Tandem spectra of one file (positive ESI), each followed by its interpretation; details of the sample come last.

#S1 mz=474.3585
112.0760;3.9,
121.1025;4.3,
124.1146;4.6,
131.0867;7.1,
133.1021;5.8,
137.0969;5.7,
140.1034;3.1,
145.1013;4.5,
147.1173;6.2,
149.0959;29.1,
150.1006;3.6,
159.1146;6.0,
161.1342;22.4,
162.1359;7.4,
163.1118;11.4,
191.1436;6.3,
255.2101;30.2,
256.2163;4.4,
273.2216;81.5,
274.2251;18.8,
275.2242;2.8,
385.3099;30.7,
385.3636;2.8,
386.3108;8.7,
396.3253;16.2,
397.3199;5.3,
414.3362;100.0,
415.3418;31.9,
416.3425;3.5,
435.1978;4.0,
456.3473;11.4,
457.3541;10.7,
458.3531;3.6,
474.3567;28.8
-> Ion formula C29H48NO4+; adduct and structure open. (p = 0.99). Eluted at 257 s.
Peak assignments: 121.1025: C9H13+; 131.0867: C10H11+; 133.1021: C10H13+; 137.0969: C9H13O+; 145.1013: C11H13+; 147.1173: C11H15+; 149.0959: C10H13O+; 163.1118: C11H15O+; 191.1436: C13H19O+; 255.2101: C19H27+; 273.2216: C19H29O+; 385.3099: C26H41O2+ loss of C3H7NO2; 414.3362: C27H44NO2+ loss of C2H4O2; 456.3473: C29H46NO3+ loss of H2O; 457.3541: C29H47NO3+•; 474.3567: C29H48NO4+ (precursor)

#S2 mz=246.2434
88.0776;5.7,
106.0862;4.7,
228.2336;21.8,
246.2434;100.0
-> Ion formula C14H32NO2+; adduct and structure open. (p = 1.00). Eluted at 302 s.
Peak assignments: 228.2336: C14H30NO+ loss of H2O; 246.2434: C14H32NO2+ (precursor)

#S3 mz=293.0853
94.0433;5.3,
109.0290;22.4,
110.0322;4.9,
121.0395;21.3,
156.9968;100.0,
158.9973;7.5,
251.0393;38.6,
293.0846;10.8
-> Best structure, with high confidence: 4-((4-Isopropoxyphenyl)sulfonyl)phenol, CC(C)Oc1ccc(S(=O)(=O)c2ccc(O)cc2)cc1 (C15H16O4S, [M+H]+). (p = 0.90). Eluted at 340 s.
Ranked candidates for C15H16O4S [M+H]+: 0.90 4-((4-Isopropoxyphenyl)sulfonyl)phenol, CC(C)Oc1ccc(S(=O)(=O)c2ccc(O)cc2)cc1; 0.10 not listed
Peak assignments: 109.0290: C6H5O2+ loss of C9H12O2S; 156.9968: C6H5O3S+ (*S(=O)(=O)c1ccc(O)cc1); 251.0393: C12H11O4S+ loss of C3H6; 293.0846: C15H17O4S+ (precursor)

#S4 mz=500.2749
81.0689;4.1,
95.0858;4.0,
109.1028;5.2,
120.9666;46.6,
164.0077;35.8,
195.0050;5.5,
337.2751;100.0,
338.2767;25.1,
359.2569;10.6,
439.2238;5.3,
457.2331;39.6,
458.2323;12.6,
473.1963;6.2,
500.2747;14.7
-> Lipid LPE 18:2 (C23H44NO7P, [M+Na]+); chains and positions are not fixed. (p = 0.92). Eluted at 399 s.
Peak assignments: 95.0858: C7H11+; 337.2751: C21H37O3+ loss of C2H7NNaO4P; 359.2569: C21H36NaO3+ loss of C2H8NO4P; 439.2238: C21H37NaO6P+ loss of C2H7NO; 457.2331: C21H39NaO7P+ loss of C2H5N; 500.2747: C23H44NNaO7P+ (precursor)

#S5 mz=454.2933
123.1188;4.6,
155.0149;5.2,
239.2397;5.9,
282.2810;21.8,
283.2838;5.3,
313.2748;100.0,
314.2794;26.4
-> lysophosphatidylethanolamine; LPE 16:0; C21H44NO7P; [M+H]+. Eluted at 418 s.
Peak assignments: 282.2810: C18H36NO+ loss of C3H9O6P; 313.2748: C19H37O3+ loss of C2H8NO4P

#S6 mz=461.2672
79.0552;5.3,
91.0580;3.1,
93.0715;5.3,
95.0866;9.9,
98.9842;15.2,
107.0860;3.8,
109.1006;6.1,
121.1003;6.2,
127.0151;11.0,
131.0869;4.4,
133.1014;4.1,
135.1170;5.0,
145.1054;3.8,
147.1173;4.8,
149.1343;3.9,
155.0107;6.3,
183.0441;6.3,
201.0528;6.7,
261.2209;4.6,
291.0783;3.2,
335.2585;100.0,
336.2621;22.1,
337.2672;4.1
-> Likely formula C23H41O7P ([M+H]+, ion C23H42O7P+). (p = 1.00). Eluted at 420 s.
Ranked candidates for C23H41O7P [M+H]+: 0.44 CCC=CCC=CCC=CCCCCCCCC(=O)OCC(O)COP(=O)(O)OCC; 0.04 CCC=CCC=CCC=CCCCCCCCC(=O)OC(CO)COP(=O)(O)OCC (in silico); 0.52 not listed
Peak assignments: 79.0552: C6H7+; 95.0866: C7H11+; 98.9842: H4O4P+; 109.1006: C8H13+; 127.0151: C2H8O4P+; 133.1014: C10H13+; 135.1170: C10H15+; 147.1173: C11H15+; 155.0107: C3H8O5P+; 183.0441: C12H7O2+; 201.0528: C5H14O6P+; 261.2209: C18H29O+; 335.2585: C21H35O3+ loss of C2H7O4P

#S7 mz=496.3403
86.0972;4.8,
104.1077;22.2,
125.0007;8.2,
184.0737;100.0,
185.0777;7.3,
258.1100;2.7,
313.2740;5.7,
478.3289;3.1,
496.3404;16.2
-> LPC 16:0, C24H50NO7P, [M+H]+; lysophosphatidylcholine by its class-specific fragments. Eluted at 421 s.
Peak assignments: 86.0972: C5H12N+; 104.1077: C5H14NO+; 125.0007: C2H6O4P+; 184.0737: C5H15NO4P+; 313.2740: C19H37O3+ loss of C5H14NO4P; 496.3404: C24H51NO7P+ (precursor)

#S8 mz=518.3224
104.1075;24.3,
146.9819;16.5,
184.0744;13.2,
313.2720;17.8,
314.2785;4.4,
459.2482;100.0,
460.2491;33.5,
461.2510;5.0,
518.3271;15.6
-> Lipid LPC 16:0 (C24H50NO7P, [M+Na]+); chains and positions are not fixed. (p = 0.96). Eluted at 421 s.
Peak assignments: 104.1075: C5H14NO+; 146.9819: C2H5NaO4P+; 459.2482: C21H41NaO7P+ loss of C3H9N; 518.3271: C24H50NNaO7P+ (precursor)

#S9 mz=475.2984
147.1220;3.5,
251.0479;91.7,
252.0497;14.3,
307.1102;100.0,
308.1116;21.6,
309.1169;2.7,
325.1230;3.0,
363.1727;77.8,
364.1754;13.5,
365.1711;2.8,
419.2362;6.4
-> Likely formula C28H43O4P ([M+H]+, ion C28H44O4P+). Likely class: Organic phosphoric acids and derivatives. (p = 0.90). Eluted at 488 s.
Ranked candidates for C28H43O4P [M+H]+: 0.30 bis(2,4-ditert-butylphenyl) hydrogen phosphate, CC(C)(C)c1ccc(OP(=O)(O)Oc2ccc(C(C)(C)C)cc2C(C)(C)C)c(C(C)(C)C)c1; 0.07 bis(2,6-ditert-butylphenyl) hydrogen phosphate, CC(C)(C)c1cccc(C(C)(C)C)c1OP(=O)(O)Oc1c(C(C)(C)C)cccc1C(C)(C)C; 0.04 CC(C)(C)CC(C)(C)c1ccc(OP(=O)(O)Oc2ccc(C(C)(C)CC(C)(C)C)cc2)cc1; 0.03 bis(3,5-ditert-butylphenyl) hydrogen phosphate, CC(C)(C)c1cc(OP(=O)(O)Oc2cc(C(C)(C)C)cc(C(C)(C)C)c2)cc(C(C)(C)C)c1; 0.56 not listed
Peak assignments: 251.0479: C12H12O4P+; 307.1102: C16H20O4P+ loss of C12H24; 363.1727: C20H28O4P+ loss of C8H16; 419.2362: C24H36O4P+ loss of C4H8

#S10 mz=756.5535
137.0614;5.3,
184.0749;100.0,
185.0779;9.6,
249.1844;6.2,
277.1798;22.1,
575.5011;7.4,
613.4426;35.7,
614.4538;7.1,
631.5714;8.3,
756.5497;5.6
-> Lipid: PC 34:3 (C42H78NO8P, [M+H]+). Eluted at 554 s.
Peak assignments: 184.0749: C5H15NO4P+; 249.1844: C16H25O2+; 277.1798: C17H25O3+; 614.4538: C34H65NO6P+ loss of C8H14O2; 631.5714: C41H75O4+ loss of CH4NO4P; 756.5497: C42H79NO8P+ (precursor)

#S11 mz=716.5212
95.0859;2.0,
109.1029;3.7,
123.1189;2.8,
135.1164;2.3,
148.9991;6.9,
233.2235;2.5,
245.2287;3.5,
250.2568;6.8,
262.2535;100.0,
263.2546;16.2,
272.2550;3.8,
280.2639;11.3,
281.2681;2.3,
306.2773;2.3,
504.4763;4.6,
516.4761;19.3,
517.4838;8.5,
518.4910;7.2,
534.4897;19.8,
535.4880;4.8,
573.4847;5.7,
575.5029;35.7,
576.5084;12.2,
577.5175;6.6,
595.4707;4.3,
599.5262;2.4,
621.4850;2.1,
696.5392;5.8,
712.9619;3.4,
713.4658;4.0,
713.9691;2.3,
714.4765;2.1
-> [M+H]+ of PE 34:2, C39H74NO8P (rule-based lipid annotation). Eluted at 592 s.
Peak assignments: 262.2535: C18H32N+; 280.2639: C18H34NO+; 504.4763: C33H62NO2+; 517.4838: C31H65O5+ loss of C8H10NO3P; 534.4897: C34H64NO3+ loss of C5H11O5P; 575.5029: C37H67O4+ loss of C2H8NO4P; 577.5175: C37H69O4+ loss of C2H6NO4P; 595.4707: C32H68O7P+ loss of C7H7NO

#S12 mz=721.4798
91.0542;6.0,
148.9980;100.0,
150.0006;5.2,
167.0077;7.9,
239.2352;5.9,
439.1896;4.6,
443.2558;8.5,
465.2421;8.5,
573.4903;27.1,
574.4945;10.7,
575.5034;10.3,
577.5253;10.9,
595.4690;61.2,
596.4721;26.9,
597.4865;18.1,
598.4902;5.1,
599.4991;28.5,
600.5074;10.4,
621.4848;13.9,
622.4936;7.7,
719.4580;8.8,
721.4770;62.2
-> Likely formula C39H71O8P ([M+Na]+, ion C39H71NaO8P+). (p = 0.96). Eluted at 604 s.
Ranked candidates for C39H71O8P [M+Na]+: 0.30 CCC=CCC=CCC=CCCCCCCCC(=O)OC(COC(=O)CCCCCCCCCCCCCCC)COP(=O)(O)OCC; 0.06 CCC=CCC=CCC=CCCCCCCCC(=O)OCC(COP(=O)(O)OCC)OC(=O)CCCCCCCCCCCCCCC (in silico); 0.05 CCCCC=CCCCCCCCC(=O)OCC(COP(=O)(O)OCC)OC(=O)CCCCCCCCCC=CCC=CCCCCC; 0.59 not listed
Peak assignments: 91.0542: C7H7+; 148.9980: C2H7NaO4P+; 167.0077: C2H9NaO5P+; 573.4903: C37H65O4+ loss of C2H6NaO4P; 597.4865: C37H66NaO4+ loss of C2H5O4P; 721.4770: C39H71NaO8P+ (precursor)

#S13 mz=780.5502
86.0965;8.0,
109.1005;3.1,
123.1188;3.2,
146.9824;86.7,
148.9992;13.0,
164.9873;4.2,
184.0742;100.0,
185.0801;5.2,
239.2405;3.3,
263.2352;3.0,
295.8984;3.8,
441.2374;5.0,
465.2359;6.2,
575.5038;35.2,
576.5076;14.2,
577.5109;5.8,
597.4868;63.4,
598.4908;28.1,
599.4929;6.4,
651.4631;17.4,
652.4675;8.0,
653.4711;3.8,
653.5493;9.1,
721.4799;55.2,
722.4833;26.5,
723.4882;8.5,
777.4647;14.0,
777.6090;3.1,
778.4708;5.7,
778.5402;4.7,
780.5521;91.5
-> Ion formula C42H80NNaO8P+; adduct and structure open. (p = 0.98). Eluted at 618 s.
Peak assignments: 86.0965: C5H12N+; 146.9824: C2H5NaO4P+; 441.2374: C21H39NaO6P+; 721.4799: C39H71NaO8P+ loss of C3H9N; 780.5521: C42H80NNaO8P+ (precursor)

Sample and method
Species: Solanum lycopersicum
MS platform: maXis
Sample metadata: material: tomato fruit; extract: ethanol-water (19:1); method: C18 reverse phase, positive ESI, maXis Impact; setting: Farmer's Market; origin: USA; strain: tomato; treatment: fresh
Study: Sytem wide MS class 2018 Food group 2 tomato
